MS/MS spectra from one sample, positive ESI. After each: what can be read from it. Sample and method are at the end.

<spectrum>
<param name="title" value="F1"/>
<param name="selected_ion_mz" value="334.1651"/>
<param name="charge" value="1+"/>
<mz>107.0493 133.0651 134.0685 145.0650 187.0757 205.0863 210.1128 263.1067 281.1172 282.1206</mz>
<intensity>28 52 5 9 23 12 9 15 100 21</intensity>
<assignment>"C7H7O+" "C9H9O+" "" "C10H9O+" "C12H11O2+" "C12H13O3+" "C11H16NO3+" "C18H15O2+ (H9NO3 lost)" "C18H17O3+ (2 H2O + NH3 lost)" ""</assignment>
</spectrum>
C18H24NO5+; most likely C18H20O5 as [M+NH4]+. No structure assigned. Confidence 0.96. Eluted at 3.1 min.

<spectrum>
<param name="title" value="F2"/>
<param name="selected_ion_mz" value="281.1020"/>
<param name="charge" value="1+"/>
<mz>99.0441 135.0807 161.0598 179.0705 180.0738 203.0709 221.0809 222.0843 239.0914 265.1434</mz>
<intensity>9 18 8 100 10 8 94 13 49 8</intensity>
<assignment>"C5H7O2+" "C9H11O+" "C10H9O2+" "C10H11O3+" "" "C12H11O3+ (C2H6O3 lost)" "C12H13O4+ (C2H4O2 lost)" "" "C12H15O5+ (C2H2O lost)" ""</assignment>
</spectrum>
C14H17O6+; most likely C14H16O6 as [M+H]+. No structure assigned. Confidence 0.84. Eluted at 3.3 min.

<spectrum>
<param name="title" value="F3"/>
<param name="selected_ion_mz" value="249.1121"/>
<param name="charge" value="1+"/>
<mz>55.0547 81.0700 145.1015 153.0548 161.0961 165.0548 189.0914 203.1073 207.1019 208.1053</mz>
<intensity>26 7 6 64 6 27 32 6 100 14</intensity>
<assignment>"C4H7+" "C6H9+" "C11H13+" "C8H9O3+ (C6H8O lost)" "C11H13O+ (C3H4O3 lost)" "C9H9O3+ (C5H8O lost)" "C12H13O2+ (C2H4O2 lost)" "C13H15O2+ (CH2O2 lost)" "C12H15O3+ (C2H2O lost)" ""</assignment>
</spectrum>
The ion is C14H17O4+. Confidence 1.00. Eluted at 3.3 min.

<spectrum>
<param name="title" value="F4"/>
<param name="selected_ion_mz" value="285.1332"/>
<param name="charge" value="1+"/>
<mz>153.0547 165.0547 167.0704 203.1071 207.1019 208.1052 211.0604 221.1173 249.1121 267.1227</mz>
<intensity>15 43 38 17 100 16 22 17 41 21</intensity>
<assignment>"C8H9O3+" "C9H9O3+" "C9H11O3+" "C13H15O2+ (CH6O4 lost)" "C12H15O3+ (C2H6O3 lost)" "" "C10H11O5+ (C4H10O lost)" "C13H17O3+ (CH2O2 + H2O lost)" "C14H17O4+ (2 H2O lost)" "C14H19O5+ (H2O lost)"</assignment>
</spectrum>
C14H21O6+; most likely C14H20O6 as [M+H]+. No structure assigned. Confidence 0.97. Eluted at 3.3 min.
Structure candidates for C14H20O6 [M+H]+, most likely first: Cc1c(CCCC(C)O)oc(CCC(=O)O)c1C(=O)O (0.21) | other (0.79)

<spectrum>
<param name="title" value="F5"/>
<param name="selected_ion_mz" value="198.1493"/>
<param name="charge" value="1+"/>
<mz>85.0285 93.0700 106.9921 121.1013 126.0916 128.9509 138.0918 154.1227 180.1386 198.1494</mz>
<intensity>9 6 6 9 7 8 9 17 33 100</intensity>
<assignment>"C4H5O2+" "C7H9+" "" "C9H13+ (C2H7NO2 lost)" "C7H12NO+ (C4H8O lost)" "" "C8H12NO+ (C3H8O lost)" "C9H16NO+ (C2H4O lost)" "C11H18NO+ (H2O lost)" "C11H20NO2+ (precursor)"</assignment>
</spectrum>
The ion is C11H20NO2+. Confidence 0.98. Eluted at 3.1 min.

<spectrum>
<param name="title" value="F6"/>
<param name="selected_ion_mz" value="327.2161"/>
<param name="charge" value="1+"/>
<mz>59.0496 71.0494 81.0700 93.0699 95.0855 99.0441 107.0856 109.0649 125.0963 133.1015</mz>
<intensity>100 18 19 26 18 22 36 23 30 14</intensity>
<assignment>"C3H7O+" "C4H7O+" "C6H9+" "C7H9+" "C7H11+" "C5H7O2+" "C8H11+" "C7H9O+" "C8H13O+" "C10H13+"</assignment>
</spectrum>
C18H31O5+; most likely C18H30O5 as [M+H]+. No structure assigned. Confidence 0.84. Eluted at 3.2 min.

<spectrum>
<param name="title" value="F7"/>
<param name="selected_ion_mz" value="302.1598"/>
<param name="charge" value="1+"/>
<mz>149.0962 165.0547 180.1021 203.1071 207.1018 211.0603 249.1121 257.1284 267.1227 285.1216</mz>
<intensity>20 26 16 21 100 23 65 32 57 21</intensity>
<assignment>"C10H13O+" "C9H9O3+" "C10H14NO2+" "C13H15O2+ (CH9NO4 lost)" "C12H15O3+ (C2H9NO3 lost)" "" "C14H17O4+ (2 H2O + NH3 lost)" "" "C14H19O5+ (H2O + NH3 lost)" ""</assignment>
</spectrum>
C14H24NO6+; most likely C14H20O6 as [M+NH4]+. No structure assigned. Confidence 1.00. Eluted at 3.3 min.
Structure candidates for C14H20O6 [M+NH4]+, most likely first: Cc1c(CCCC(C)O)oc(CCC(=O)O)c1C(=O)O (0.13) | other (0.87)

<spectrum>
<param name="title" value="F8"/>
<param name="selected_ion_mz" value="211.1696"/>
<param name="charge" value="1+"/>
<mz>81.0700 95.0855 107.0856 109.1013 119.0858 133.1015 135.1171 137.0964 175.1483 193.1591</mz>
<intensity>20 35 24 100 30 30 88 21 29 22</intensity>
<assignment>"C6H9+" "C7H11+" "C8H11+" "C8H13+" "" "C10H13+ (C3H10O2 lost)" "C10H15+ (C3H8O2 lost)" "C9H13O+ (C4H10O lost)" "C13H19+ (2 H2O lost)" "C13H21O+ (H2O lost)"</assignment>
</spectrum>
The ion is C13H23O2+. Confidence 1.00. Eluted at 3.0 min.

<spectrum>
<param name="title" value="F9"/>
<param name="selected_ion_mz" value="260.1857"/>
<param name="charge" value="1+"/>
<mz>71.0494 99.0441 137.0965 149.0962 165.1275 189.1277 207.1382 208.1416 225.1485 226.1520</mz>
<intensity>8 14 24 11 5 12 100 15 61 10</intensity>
<assignment>"C4H7O+" "C5H7O2+" "C9H13O+" "C10H13O+" "C11H17O+ (C2H9NO3 lost)" "C13H17O+ (H9NO3 lost)" "C13H19O2+ (2 H2O + NH3 lost)" "" "C13H21O3+ (H2O + NH3 lost)" ""</assignment>
</spectrum>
C13H26NO4+; most likely C13H22O4 as [M+NH4]+. No structure assigned. Confidence 0.99. Eluted at 3.0 min.

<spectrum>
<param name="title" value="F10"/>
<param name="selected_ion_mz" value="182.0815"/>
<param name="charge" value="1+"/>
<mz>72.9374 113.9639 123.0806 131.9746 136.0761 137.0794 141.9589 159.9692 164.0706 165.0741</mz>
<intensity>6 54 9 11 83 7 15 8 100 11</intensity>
<assignment>"" "" "C8H11O+ (CHNO2 lost)" "" "C8H10NO+ (CH2O2 lost)" "" "" "" "C9H10NO2+ (H2O lost)" ""</assignment>
</spectrum>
C9H12NO3+; most likely C9H11NO3 as [M+H]+. No structure assigned. Confidence 0.90. Eluted at 3.1 min.

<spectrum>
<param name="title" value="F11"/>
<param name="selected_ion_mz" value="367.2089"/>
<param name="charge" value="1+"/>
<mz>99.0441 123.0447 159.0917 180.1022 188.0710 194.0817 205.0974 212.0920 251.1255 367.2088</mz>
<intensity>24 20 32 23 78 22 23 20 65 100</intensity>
<assignment>"C5H7O2+" "C7H7O2+" "C10H11N2+" "C10H14NO2+" "C11H10NO2+" "C10H12NO3+" "C11H13N2O2+" "C10H14NO4+" "C10H15N6O2+" "C16H27N6O4+ (precursor)"</assignment>
</spectrum>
Formula C16H26N6O4 ([M+H]+), rings plus double bonds: 7. No structure assigned. Eluted at 3.2 min.

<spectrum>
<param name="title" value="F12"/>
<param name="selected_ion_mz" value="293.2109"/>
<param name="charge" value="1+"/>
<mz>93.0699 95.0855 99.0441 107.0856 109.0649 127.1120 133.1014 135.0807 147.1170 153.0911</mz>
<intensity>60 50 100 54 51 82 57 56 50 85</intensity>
<assignment>"C7H9+" "C7H11+" "C5H7O2+" "C8H11+" "C7H9O+" "C8H15O+" "C10H13+" "C9H11O+" "C11H15+" "C9H13O2+"</assignment>
</spectrum>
The ion is C18H29O3+. Confidence 0.99. Eluted at 3.2 min.

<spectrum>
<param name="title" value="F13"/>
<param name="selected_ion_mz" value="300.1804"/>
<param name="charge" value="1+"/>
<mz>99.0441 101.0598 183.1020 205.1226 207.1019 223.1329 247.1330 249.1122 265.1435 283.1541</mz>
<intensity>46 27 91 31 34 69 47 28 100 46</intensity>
<assignment>"C5H7O2+" "C5H9O2+" "C10H15O3+" "C13H17O2+ (C2H9NO3 lost)" "C12H15O3+ (C3H11NO2 lost)" "C13H19O3+ (C2H7NO2 lost)" "C15H19O3+ (2 H2O + NH3 lost)" "" "C15H21O4+ (H2O + NH3 lost)" "C15H23O5+ (NH3 lost)"</assignment>
</spectrum>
C15H26NO5+; most likely C15H22O5 as [M+NH4]+. No structure assigned. Confidence 0.96. Eluted at 3.3 min.

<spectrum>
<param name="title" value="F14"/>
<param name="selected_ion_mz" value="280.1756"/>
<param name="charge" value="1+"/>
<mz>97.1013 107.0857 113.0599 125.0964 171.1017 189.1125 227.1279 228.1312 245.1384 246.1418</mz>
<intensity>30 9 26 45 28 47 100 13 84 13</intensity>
<assignment>"C7H13+" "C8H11+" "C6H9O2+" "C8H13O+" "C9H15O3+" "C9H17O4+ (C3H9NO2 lost)" "C12H19O4+ (2 H2O + NH3 lost)" "" "C12H21O5+ (H2O + NH3 lost)" ""</assignment>
</spectrum>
C12H26NO6+; most likely C12H22O6 as [M+NH4]+. No structure assigned. Confidence 0.99. Eluted at 2.9 min.

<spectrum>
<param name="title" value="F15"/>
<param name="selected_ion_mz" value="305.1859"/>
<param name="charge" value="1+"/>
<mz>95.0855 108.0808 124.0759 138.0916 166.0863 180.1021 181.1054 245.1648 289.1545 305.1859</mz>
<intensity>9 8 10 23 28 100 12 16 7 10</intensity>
<assignment>"C7H11+" "C7H10N+" "C7H10NO+" "C8H12NO+" "C9H12NO2+" "C10H14NO2+" "" "C15H21N2O+ (C2H4O2 lost)" "C16H21N2O3+ (CH4 lost)" "C17H25N2O3+ (precursor)"</assignment>
</spectrum>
The ion is C17H25N2O3+. Confidence 0.98. Eluted at 3.2 min.

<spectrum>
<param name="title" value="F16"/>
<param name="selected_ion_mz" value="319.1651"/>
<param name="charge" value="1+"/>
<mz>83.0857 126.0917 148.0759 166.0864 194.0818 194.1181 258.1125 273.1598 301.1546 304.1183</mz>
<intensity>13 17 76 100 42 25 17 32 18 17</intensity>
<assignment>"C6H11+" "C7H12NO+" "C9H10NO+" "C9H12NO2+" "C10H12NO3+" "C11H16NO2+" "C15H16NO3+ (C2H7NO lost)" "C16H21N2O2+ (CH2O2 lost)" "C17H21N2O3+ (H2O lost)" ""</assignment>
</spectrum>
C17H23N2O4+; most likely C17H22N2O4 as [M+H]+. No structure assigned. Confidence 0.87. Eluted at 3.2 min.

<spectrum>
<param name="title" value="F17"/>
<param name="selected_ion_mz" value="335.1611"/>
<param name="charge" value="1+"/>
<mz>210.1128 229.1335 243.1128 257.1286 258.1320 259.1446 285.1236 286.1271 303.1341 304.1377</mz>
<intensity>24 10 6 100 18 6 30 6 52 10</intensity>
<assignment>"C11H16NO3+" "C14H17N2O+" "C14H15N2O2+ (C3H8O3 lost)" "C15H17N2O2+ (C2H6O3 lost)" "" "C15H19N2O2+ (C2H4O3 lost)" "C16H17N2O3+ (CH6O2 lost)" "" "C16H19N2O4+ (CH4O lost)" ""</assignment>
</spectrum>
C17H23N2O5+; most likely C17H22N2O5 as [M+H]+. No structure assigned. Confidence 0.96. Eluted at 3.2 min.

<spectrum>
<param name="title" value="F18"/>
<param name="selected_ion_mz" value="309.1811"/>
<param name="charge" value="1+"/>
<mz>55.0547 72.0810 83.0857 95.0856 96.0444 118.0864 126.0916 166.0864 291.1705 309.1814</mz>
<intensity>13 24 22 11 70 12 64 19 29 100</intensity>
<assignment>"C4H7+" "C4H10N+" "C6H11+" "C7H11+" "C5H6NO+" "C5H12NO2+" "C7H12NO+" "C9H12NO2+" "C16H23N2O3+ (H2O lost)" "C16H25N2O4+ (precursor)"</assignment>
</spectrum>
The ion is C16H25N2O4+. Confidence 0.97. Eluted at 2.9 min.

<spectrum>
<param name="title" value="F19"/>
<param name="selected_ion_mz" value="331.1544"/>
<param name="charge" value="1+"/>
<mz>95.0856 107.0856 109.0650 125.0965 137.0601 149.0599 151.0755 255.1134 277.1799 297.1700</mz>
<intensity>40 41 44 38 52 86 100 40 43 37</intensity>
<assignment>"C7H11+" "C8H11+" "C7H9O+" "C8H13O+" "C8H9O2+" "C9H9O2+" "C9H11O2+" "" "" ""</assignment>
</spectrum>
The ion is C19H23O5+. Confidence 0.99. Eluted at 3.3 min.

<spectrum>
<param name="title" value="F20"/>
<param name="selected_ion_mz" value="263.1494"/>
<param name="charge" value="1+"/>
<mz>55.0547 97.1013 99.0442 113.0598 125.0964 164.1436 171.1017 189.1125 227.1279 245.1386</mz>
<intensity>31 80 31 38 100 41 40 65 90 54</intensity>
<assignment>"C4H7+" "C7H13+" "C5H7O2+" "C6H9O2+" "C8H13O+" "" "C9H15O3+ (C3H8O3 lost)" "C9H17O4+ (C3H6O2 lost)" "C12H19O4+ (2 H2O lost)" "C12H21O5+ (H2O lost)"</assignment>
</spectrum>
Formula only (level 4): C12H22O6, [M+H]+. Eluted at 2.9 min.

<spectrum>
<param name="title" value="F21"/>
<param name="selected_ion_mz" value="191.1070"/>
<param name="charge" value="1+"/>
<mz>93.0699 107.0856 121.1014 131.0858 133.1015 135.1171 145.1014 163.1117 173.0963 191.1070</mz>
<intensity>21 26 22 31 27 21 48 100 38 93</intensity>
<assignment>"C7H9+ (C5H6O2 lost)" "C8H11+ (C4H4O2 lost)" "C9H13+ (C3H2O2 lost)" "C10H11+ (C2H4O2 lost)" "C10H13+ (C2H2O2 lost)" "C10H15+ (C2O2 lost)" "C11H13+ (CH2O2 lost)" "C11H15O+ (CO lost)" "C12H13O+ (H2O lost)" "C12H15O2+ (precursor)"</assignment>
</spectrum>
The ion is C12H15O2+. May be an in-source fragment. Confidence 1.00. Eluted at 3.2 min.

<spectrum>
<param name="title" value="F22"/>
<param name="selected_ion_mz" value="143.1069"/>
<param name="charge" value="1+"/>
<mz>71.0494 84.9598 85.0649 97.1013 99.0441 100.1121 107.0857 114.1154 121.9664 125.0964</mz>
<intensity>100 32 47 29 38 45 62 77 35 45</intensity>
<assignment>"C4H7O+ (C4H8O lost)" "" "C5H9O+ (C3H6O lost)" "C7H13+ (CH2O2 lost)" "C5H7O2+ (C3H8 lost)" "" "C8H11+ (2 H2O lost)" "" "" "C8H13O+ (H2O lost)"</assignment>
</spectrum>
The ion is C8H15O2+. Confidence 1.00. Eluted at 2.9 min.

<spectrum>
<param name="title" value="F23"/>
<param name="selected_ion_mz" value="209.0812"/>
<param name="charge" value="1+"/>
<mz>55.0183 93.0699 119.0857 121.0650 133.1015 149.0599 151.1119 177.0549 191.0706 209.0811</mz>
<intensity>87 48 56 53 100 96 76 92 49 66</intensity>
<assignment>"C3H3O+" "C7H9+" "C9H11+ (C2H2O4 lost)" "C8H9O+ (C3H4O3 lost)" "" "C9H9O2+ (C2H4O2 lost)" "" "C10H9O3+ (CH4O lost)" "C11H11O3+ (H2O lost)" "C11H13O4+ (precursor)"</assignment>
</spectrum>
The ion is C11H13O4+. Confidence 1.00. Eluted at 3.0 min.

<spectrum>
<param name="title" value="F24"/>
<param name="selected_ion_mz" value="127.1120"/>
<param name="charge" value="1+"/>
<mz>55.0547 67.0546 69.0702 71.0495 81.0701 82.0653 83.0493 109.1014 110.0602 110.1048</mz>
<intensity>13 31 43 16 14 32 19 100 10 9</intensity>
<assignment>"C4H7+ (C4H8O lost)" "C5H7+ (C3H8O lost)" "C5H9+ (C3H6O lost)" "C4H7O+ (C4H8 lost)" "C6H9+ (C2H6O lost)" "" "C5H7O+ (C3H8 lost)" "C8H13+ (H2O lost)" "" ""</assignment>
</spectrum>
The ion is C8H15O+. Confidence 1.00. Eluted at 2.9 min.

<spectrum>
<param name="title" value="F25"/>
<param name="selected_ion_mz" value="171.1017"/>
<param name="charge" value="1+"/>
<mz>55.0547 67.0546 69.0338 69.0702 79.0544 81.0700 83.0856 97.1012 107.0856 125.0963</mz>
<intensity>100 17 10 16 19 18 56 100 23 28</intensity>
<assignment>"C4H7+" "C5H7+" "C4H5O+" "C5H9+" "C6H7+ (C3H8O3 lost)" "C6H9+ (C3H6O3 lost)" "C6H11+ (C3H4O3 lost)" "C7H13+ (C2H2O3 lost)" "C8H11+ (CH2O2 + H2O lost)" "C8H13O+ (CH2O2 lost)"</assignment>
</spectrum>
The ion is C9H15O3+. Class: Lactones. Confidence 1.00. Eluted at 3.0 min.

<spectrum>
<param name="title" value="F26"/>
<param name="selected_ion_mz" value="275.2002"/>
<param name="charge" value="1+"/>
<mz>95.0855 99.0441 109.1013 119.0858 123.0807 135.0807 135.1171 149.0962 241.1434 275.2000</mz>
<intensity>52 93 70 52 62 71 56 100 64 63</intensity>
<assignment>"C7H11+" "C5H7O2+" "C8H13+" "C9H11+" "C8H11O+" "C9H11O+" "C10H15+" "C10H13O+" "" "C18H27O2+ (precursor)"</assignment>
</spectrum>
The ion is C18H27O2+. Confidence 1.00. Eluted at 3.2 min.

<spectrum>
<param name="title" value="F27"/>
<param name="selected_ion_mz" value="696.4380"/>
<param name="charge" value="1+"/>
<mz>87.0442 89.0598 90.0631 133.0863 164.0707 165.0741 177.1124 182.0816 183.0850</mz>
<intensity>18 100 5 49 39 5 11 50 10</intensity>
<assignment>"C4H7O2+" "C4H9O2+" "" "C6H13O3+" "C9H10NO2+" "" "C8H17O4+" "C9H12NO3+" ""</assignment>
</spectrum>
The ion is C30H66NO16+. Class: Organooxygen compounds. Confidence 0.99. Eluted at 2.9 min.

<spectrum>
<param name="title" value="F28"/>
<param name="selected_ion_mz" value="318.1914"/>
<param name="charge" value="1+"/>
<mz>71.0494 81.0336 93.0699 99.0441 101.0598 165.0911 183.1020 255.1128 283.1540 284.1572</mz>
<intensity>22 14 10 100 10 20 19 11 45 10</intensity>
<assignment>"C4H7O+" "C5H5O+" "C7H9+" "C5H7O2+" "C5H9O2+" "C10H13O2+" "C10H15O3+" "" "C15H23O5+ (H2O + NH3 lost)" ""</assignment>
</spectrum>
C15H28NO6+; most likely C15H24O6 as [M+NH4]+. No structure assigned. Confidence 0.93. Eluted at 3.0 min.

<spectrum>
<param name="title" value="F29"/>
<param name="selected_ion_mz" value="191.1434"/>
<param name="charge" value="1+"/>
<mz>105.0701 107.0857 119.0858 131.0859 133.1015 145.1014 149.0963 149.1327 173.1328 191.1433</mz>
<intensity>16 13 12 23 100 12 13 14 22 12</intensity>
<assignment>"C8H9+ (C5H10O lost)" "C8H11+ (C5H8O lost)" "C9H11+ (C4H8O lost)" "C10H11+ (C3H8O lost)" "C10H13+ (C3H6O lost)" "C11H13+ (C2H6O lost)" "C10H13O+ (C3H6 lost)" "C11H17+ (C2H2O lost)" "C13H17+ (H2O lost)" "C13H19O+ (precursor)"</assignment>
</spectrum>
The ion is C13H19O+. Confidence 1.00. Eluted at 3.0 min.

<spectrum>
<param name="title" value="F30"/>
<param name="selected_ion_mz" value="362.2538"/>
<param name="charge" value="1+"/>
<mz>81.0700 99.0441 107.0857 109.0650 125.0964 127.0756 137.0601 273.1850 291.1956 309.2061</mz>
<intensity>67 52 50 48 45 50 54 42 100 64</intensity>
<assignment>"C6H9+" "C5H7O2+" "C8H11+" "C7H9O+" "C8H13O+" "C7H11O2+" "C8H9O2+" "C18H25O2+ (H11NO4 lost)" "C18H27O3+ (H9NO3 lost)" "C18H29O4+ (2 H2O + NH3 lost)"</assignment>
</spectrum>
The ion is C18H36NO6+. Confidence 0.98. Eluted at 3.1 min.

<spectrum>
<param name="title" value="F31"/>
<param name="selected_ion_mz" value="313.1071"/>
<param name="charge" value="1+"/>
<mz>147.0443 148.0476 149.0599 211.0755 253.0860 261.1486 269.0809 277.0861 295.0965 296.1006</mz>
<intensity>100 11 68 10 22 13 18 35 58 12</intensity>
<assignment>"C9H7O2+" "" "C9H9O2+" "C14H11O2+" "C16H13O3+ (C2H4O2 lost)" "" "C16H13O4+ (C2H4O lost)" "C18H13O3+ (2 H2O lost)" "C18H15O4+ (H2O lost)" ""</assignment>
</spectrum>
The ion is C18H17O5+. Confidence 1.00. Eluted at 3.0 min.

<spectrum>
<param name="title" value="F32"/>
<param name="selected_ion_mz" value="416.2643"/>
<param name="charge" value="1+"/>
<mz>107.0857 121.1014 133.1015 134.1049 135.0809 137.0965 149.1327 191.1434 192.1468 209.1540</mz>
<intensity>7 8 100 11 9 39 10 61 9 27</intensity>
<assignment>"C8H11+" "C9H13+" "C10H13+" "" "C9H11O+" "C9H13O+" "C11H17+" "C13H19O+" "" "C13H21O2+"</assignment>
</spectrum>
C21H38NO7+; most likely C21H34O7 as [M+NH4]+. No structure assigned. Confidence 0.95. Eluted at 2.9 min.

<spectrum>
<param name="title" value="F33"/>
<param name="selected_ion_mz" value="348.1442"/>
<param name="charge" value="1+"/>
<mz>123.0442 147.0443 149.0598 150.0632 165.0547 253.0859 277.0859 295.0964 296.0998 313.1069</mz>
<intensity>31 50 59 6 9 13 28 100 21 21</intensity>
<assignment>"C7H7O2+" "C9H7O2+" "C9H9O2+" "" "C9H9O3+" "C16H13O3+ (C2H9NO3 lost)" "C18H13O3+ (H9NO3 lost)" "C18H15O4+ (2 H2O + NH3 lost)" "" "C18H17O5+ (H2O + NH3 lost)"</assignment>
</spectrum>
C18H22NO6+; most likely C18H18O6 as [M+NH4]+. No structure assigned. Confidence 0.99. Eluted at 3.0 min.
Structure candidates for C18H18O6 [M+NH4]+, most likely first: O=C(O)CC(c1cccc(O)c1)C(CC(=O)O)c1cccc(O)c1 (in silico) (0.12) | O=C(O)CCc1ccc(Oc2cc(CCC(=O)O)ccc2O)cc1 (0.04) | other (0.84)

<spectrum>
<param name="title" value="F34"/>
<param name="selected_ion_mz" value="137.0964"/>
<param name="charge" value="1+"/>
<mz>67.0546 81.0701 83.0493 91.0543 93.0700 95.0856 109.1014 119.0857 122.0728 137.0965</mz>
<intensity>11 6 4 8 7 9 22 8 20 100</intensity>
<assignment>"C5H7+ (C4H6O lost)" "C6H9+ (C3H4O lost)" "C5H7O+ (C4H6 lost)" "C7H7+ (C2H6O lost)" "C7H9+ (C2H4O lost)" "C7H11+ (C2H2O lost)" "C8H13+ (CO lost)" "C9H11+ (H2O lost)" "C8H10O+•" "C9H13O+ (precursor)"</assignment>
</spectrum>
The ion is C9H13O+. Confidence 1.00. Eluted at 2.9 min.

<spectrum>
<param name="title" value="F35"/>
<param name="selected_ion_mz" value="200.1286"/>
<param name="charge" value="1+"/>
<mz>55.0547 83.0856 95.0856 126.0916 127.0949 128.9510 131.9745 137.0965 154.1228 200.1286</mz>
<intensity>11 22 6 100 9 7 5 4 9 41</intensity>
<assignment>"C4H7+" "C6H11+" "C7H11+" "C7H12NO+ (C3H6O2 lost)" "" "" "" "C9H13O+ (CH5NO2 lost)" "C9H16NO+ (CH2O2 lost)" "C10H18NO3+ (precursor)"</assignment>
</spectrum>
The ion is C10H18NO3+. Confidence 0.97. Eluted at 3.1 min.

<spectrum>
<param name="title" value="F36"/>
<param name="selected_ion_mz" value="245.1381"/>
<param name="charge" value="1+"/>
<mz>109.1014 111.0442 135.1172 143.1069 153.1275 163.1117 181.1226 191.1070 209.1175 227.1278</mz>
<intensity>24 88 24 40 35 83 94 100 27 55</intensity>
<assignment>"C8H13+" "C6H7O2+" "C10H15+" "C8H15O2+" "C10H17O+ (C2H4O4 lost)" "C11H15O+ (CH6O4 lost)" "C11H17O2+ (CH2O2 + H2O lost)" "C12H15O2+ (3 H2O lost)" "C12H17O3+ (2 H2O lost)" "C12H19O4+ (H2O lost)"</assignment>
</spectrum>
C12H21O5+; most likely C12H20O5 as [M+H]+. No structure assigned. Confidence 0.97. Eluted at 3.2 min.
Structure candidates for C12H20O5 [M+H]+, most likely first: 4-Oxododecanedioic acid, O=C(O)CCCCCCCC(=O)CCC(=O)O (0.18) | other (0.82)

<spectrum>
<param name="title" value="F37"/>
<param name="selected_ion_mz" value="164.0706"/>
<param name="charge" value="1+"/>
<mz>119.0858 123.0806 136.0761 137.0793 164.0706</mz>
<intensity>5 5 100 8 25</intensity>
<assignment>"" "" "C8H10NO+ (CO lost)" "" "C9H10NO2+ (precursor)"</assignment>
</spectrum>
The ion is C9H10NO2+. Confidence 0.98. Eluted at 3.1 min.
Structure candidates for C9H11NO3 [M+H-H2O]+, most likely first: Tyrosine, NC(Cc1ccc(O)cc1)C(=O)O (0.15) | 2-(2-imino-6-oxocyclohexylidene)propanoic acid, CC(C(=O)O)=C1C(=N)CCCC1=O (0.05) | CC(=O)c1c(CO)cnc(C)c1O (0.04) | 3-Hydroxyphenylalanine, NC(Cc1cccc(O)c1)C(=O)O (0.03) | other (0.73)

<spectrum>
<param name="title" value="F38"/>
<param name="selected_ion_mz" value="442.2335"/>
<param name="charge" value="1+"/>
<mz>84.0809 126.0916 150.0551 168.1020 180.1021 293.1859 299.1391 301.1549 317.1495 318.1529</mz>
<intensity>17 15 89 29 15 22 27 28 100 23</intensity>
<assignment>"C5H10N+" "C7H12NO+" "C8H8NO2+" "C9H14NO2+" "C10H14NO2+" "C16H25N2O3+" "C17H19N2O3+" "C17H21N2O3+" "C17H21N2O4+" ""</assignment>
</spectrum>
The ion is C24H32N3O5+. Confidence 0.92. Eluted at 3.1 min.

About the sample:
Organism or sample type: Homo sapiens
MS platform: Q Exactive
Study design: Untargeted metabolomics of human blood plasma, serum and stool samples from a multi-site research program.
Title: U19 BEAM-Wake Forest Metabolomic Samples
Keywords: Serum, Plasma, Fecal
